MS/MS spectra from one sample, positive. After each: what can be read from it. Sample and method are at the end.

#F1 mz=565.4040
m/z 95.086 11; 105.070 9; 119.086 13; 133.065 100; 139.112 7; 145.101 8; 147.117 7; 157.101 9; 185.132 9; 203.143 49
[M+H]+, C40H52O2, CC(C=CC=C(C)C=CC1=C(C)C(=O)CCC1(C)C)=CC=CC=C(C)C=CC=C(C)C=CC1=C(C)C(=O)CCC1(C)C, Canthaxanthin (Euglenanone) [level 2] Regioisomers cannot be ruled out by MS2. Belongs to Lipids and lipid-like molecules > Prenol lipids. It comes off at 7.8 min.
Peak assignments: 203.143: C14H19O+; 185.132: C14H17+; 157.101: C12H13+; 147.117: C11H15+; 145.101: C11H13+; 139.112: C9H15O+; 133.065: C9H9O+; 119.086: C9H11+; 105.070: C8H9+; 95.086: C7H11+

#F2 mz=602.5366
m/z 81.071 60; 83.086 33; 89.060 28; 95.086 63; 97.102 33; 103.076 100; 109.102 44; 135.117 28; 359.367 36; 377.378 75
Ion C35H72NO6+, likely [M+NH4]+ of C35H68O6; structure open. Likely class: Glycerolipids. Estimated probability 0.92. It comes off at 7.6 min.
Peak assignments: 109.102: C8H13+; 103.076: C5H11O2+; 97.102: C7H13+; 95.086: C7H11+; 83.086: C6H11+; 81.071: C6H9+

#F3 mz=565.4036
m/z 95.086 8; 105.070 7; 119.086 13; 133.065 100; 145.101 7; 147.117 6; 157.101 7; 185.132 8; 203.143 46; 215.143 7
[M+H]+, C40H52O2, C1(=O)CCC(C)(C)C(C=CC(C)=CC=CC(C)=CC=CC=C(C)C=CC=C(C)C=CC2=C(C)C(=O)CCC2(C)C)=C1C, Canthaxanthin (Euglenanone) [level 2]. It comes off at 7.7 min.
Peak assignments: 215.143: C15H19O+; 203.143: C14H19O+; 185.132: C14H17+; 157.101: C12H13+; 147.117: C11H15+; 145.101: C11H13+; 133.065: C9H9O+; 119.086: C9H11+; 105.070: C8H9+; 95.086: C7H11+

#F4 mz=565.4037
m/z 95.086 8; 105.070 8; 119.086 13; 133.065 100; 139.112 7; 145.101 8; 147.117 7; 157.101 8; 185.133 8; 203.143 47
Canthaxanthin (Euglenanone), C40H52O2, [M+H]+, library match (level 2). SMILES CC(C=CC=C(C)C=CC1=C(C)C(=O)CCC1(C)C)=CC=CC=C(C)C=CC=C(C)C=CC1=C(C)C(=O)CCC1(C)C. (Lipids and lipid-like molecules / Prenol lipids). It comes off at 7.7 min.
Peak assignments: 203.143: C14H19O+; 185.133: C14H17+; 157.101: C12H13+; 147.117: C11H15+; 145.101: C11H13+; 139.112: C9H15O+; 133.065: C9H9O+; 119.086: C9H11+; 105.070: C8H9+; 95.086: C7H11+

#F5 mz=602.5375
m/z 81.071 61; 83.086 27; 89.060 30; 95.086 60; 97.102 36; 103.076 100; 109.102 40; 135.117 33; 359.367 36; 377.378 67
Ion C35H72NO6+, likely [M+NH4]+ of C35H68O6; structure open. Likely class: Glycerolipids. Estimated probability 0.92. It comes off at 7.7 min.
Peak assignments: 109.102: C8H13+; 103.076: C5H11O2+; 97.102: C7H13+; 95.086: C7H11+; 83.086: C6H11+; 81.071: C6H9+

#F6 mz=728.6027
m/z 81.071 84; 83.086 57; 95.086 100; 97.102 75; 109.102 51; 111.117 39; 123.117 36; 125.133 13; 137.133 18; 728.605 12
Ion formula probably C42H82NO8+. Estimated probability 0.77. It comes off at 7.8 min.
Peak assignments: 728.605: C42H82NO8+ precursor; 137.133: C10H17+; 125.133: C9H17+; 111.117: C8H15+; 109.102: C8H13+; 97.102: C7H13+; 95.086: C7H11+; 83.086: C6H11+; 81.071: C6H9+

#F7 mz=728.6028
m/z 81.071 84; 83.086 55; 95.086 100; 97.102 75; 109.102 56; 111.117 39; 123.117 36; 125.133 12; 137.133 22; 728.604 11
Ion formula probably C42H82NO8+. Estimated probability 0.77. It comes off at 7.9 min.
Peak assignments: 728.604: C42H82NO8+ precursor; 137.133: C10H17+; 125.133: C9H17+; 111.117: C8H15+; 109.102: C8H13+; 97.102: C7H13+; 95.086: C7H11+; 83.086: C6H11+; 81.071: C6H9+

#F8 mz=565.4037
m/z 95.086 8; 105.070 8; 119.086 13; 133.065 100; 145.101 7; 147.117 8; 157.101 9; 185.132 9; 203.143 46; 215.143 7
Putatively Canthaxanthin (Euglenanone) (C40H52O2, [M+H]+): C1(=O)CCC(C)(C)C(C=CC(C)=CC=CC(C)=CC=CC=C(C)C=CC=C(C)C=CC2=C(C)C(=O)CCC2(C)C)=C1C. It comes off at 7.9 min.
Peak assignments: 215.143: C15H19O+; 203.143: C14H19O+; 185.132: C14H17+; 157.101: C12H13+; 147.117: C11H15+; 145.101: C11H13+; 133.065: C9H9O+; 119.086: C9H11+; 105.070: C8H9+; 95.086: C7H11+

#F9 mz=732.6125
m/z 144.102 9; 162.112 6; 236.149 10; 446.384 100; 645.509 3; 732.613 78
Level 4: C45H82NO6+. It comes off at 7.6 min.
Peak assignments: 732.613: C45H82NO6+ precursor; 446.384: C25H52NO5+; 236.149: C10H22NO5+; 162.112: C7H16NO3+

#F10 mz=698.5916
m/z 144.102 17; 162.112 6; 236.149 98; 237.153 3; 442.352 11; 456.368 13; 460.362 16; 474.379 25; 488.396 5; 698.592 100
Lipid: DGTS 31:0 (C41H79NO7, [M+H]+). Only the total of carbons and double bonds is known. It comes off at 7.5 min.
Peak assignments: 698.592: C41H80NO7+ precursor; 488.396: C27H54NO6+; 474.379: C26H52NO6+; 456.368: C26H50NO5+; 442.352: C25H48NO5+; 236.149: C10H22NO5+; 162.112: C7H16NO3+; 144.102: C7H14NO2+

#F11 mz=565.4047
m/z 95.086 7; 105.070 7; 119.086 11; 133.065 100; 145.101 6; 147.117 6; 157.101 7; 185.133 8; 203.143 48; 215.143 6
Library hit: Canthaxanthin (Euglenanone); C40H52O2; [M+H]+; C(C)(C=CC=C(C)C=CC1=C(C)C(=O)CCC1(C)C)=CC=CC=C(C)C=CC=C(C)C=CC1=C(C)C(=O)CCC1(C)C. Stereochemistry is not determined. Class: Lipids and lipid-like molecules > Prenol lipids. It comes off at 7.6 min.
Peak assignments: 215.143: C15H19O+; 203.143: C14H19O+; 185.133: C14H17+; 157.101: C12H13+; 147.117: C11H15+; 145.101: C11H13+; 133.065: C9H9O+; 119.086: C9H11+; 105.070: C8H9+; 95.086: C7H11+

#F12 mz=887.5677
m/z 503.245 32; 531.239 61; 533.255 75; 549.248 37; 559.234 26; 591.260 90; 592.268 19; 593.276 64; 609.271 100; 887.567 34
Ion C55H75N4O6+, likely [M+H]+ of C55H74N4O6; structure open. Estimated probability 0.91. It comes off at 7.6 min.
Peak assignments: 887.567: C55H75N4O6+ precursor; 609.271: C35H37N4O6+; 593.276: C35H37N4O5+; 592.268: C35H36N4O5+•; 591.260: C35H35N4O5+; 559.234: C34H31N4O4+; 533.255: C33H33N4O3+; 531.239: C33H31N4O3+

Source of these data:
Mass spectrometer: Q Exactive
Run details: run type: blank
Data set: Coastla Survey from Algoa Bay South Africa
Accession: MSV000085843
